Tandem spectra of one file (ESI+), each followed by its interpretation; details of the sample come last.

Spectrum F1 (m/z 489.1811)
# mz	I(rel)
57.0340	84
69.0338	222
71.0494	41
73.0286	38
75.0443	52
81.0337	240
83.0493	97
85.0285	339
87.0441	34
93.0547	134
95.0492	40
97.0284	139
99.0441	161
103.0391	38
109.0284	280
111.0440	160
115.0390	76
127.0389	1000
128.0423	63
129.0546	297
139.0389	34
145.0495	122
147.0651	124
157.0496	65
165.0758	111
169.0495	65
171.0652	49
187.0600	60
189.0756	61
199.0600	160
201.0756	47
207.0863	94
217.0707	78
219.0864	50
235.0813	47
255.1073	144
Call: Ion formula C18H33O15+; adduct and structure open. Observed at 0.4 min.
Peak formulas, by exact mass: m/z 57.0340 C3H5O+; m/z 69.0338 C4H5O+; m/z 71.0494 C4H7O+; m/z 75.0443 C3H7O2+; m/z 81.0337 C5H5O+; m/z 83.0493 C5H7O+; m/z 85.0285 C4H5O2+; m/z 93.0547 C3H9O3+; m/z 95.0492 C6H7O+; m/z 97.0284 C5H5O2+; m/z 99.0441 C5H7O2+; m/z 109.0284 C6H5O2+; m/z 111.0440 C6H7O2+; m/z 115.0390 C5H7O3+; m/z 127.0389 C6H7O3+; m/z 129.0546 C6H9O3+; m/z 145.0495 C6H9O4+; m/z 147.0651 C6H11O4+; m/z 157.0496 C7H9O4+; m/z 165.0758 C6H13O5+; m/z 169.0495 C8H9O4+; m/z 171.0652 C8H11O4+; m/z 187.0600 C8H11O5+; m/z 189.0756 C8H13O5+; m/z 199.0600 C9H11O5+; m/z 201.0756 C9H13O5+; m/z 207.0863 C8H15O6+; m/z 217.0707 C9H13O6+; m/z 219.0864 C9H15O6+; m/z 235.0813 C9H15O7+; m/z 255.1073 C9H19O8+

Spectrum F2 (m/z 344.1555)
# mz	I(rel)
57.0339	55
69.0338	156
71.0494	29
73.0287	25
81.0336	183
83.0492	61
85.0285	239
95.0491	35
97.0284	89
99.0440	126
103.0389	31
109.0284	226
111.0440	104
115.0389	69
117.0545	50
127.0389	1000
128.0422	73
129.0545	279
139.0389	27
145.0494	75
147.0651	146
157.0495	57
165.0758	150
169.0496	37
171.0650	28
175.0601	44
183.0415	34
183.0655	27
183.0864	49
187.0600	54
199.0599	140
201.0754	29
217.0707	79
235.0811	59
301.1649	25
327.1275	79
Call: C12H26NO10+; most likely C12H22O10 as [M+NH4]+. No structure assigned. Observed at 0.4 min.
Peak formulas, by exact mass: m/z 57.0339 C3H5O+; m/z 69.0338 C4H5O+; m/z 81.0336 C5H5O+; m/z 83.0492 C5H7O+; m/z 85.0285 C4H5O2+; m/z 97.0284 C5H5O2+; m/z 99.0440 C5H7O2+; m/z 109.0284 C6H5O2+; m/z 111.0440 C6H7O2+; m/z 115.0389 C5H7O3+; m/z 117.0545 C5H9O3+; m/z 127.0389 C6H7O3+; m/z 129.0545 C6H9O3+; m/z 145.0494 C6H9O4+; m/z 147.0651 C6H11O4+; m/z 157.0495 C7H9O4+; m/z 165.0758 C6H13O5+; m/z 175.0601 C7H11O5+; m/z 183.0864 C6H15O6+; m/z 187.0600 C8H11O5+; m/z 199.0599 C9H11O5+; m/z 217.0707 C9H13O6+; m/z 235.0811 C9H15O7+; m/z 327.1275 C12H23O10+

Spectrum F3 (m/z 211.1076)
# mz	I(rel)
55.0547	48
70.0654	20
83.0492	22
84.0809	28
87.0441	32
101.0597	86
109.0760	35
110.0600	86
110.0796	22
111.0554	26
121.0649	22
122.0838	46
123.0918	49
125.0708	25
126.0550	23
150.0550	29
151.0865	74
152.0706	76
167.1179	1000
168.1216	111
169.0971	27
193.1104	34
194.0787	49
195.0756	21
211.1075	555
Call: Ion formula C10H15N2O3+; adduct and structure open. Observed at 0.4 min.
Peak formulas, by exact mass: m/z 55.0547 C4H7+; m/z 101.0597 C5H9O2+; m/z 110.0600 C6H8NO+; m/z 123.0918 C7H11N2+; m/z 151.0865 C8H11N2O+; m/z 152.0706 C8H10NO2+; m/z 167.1179 C9H15N2O+; m/z 211.1075 precursor

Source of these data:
Organism or sample type: Rattus norvegicus
Acquired on: Q Exactive
Material: feces
Study: ONR RatStudy
Accession: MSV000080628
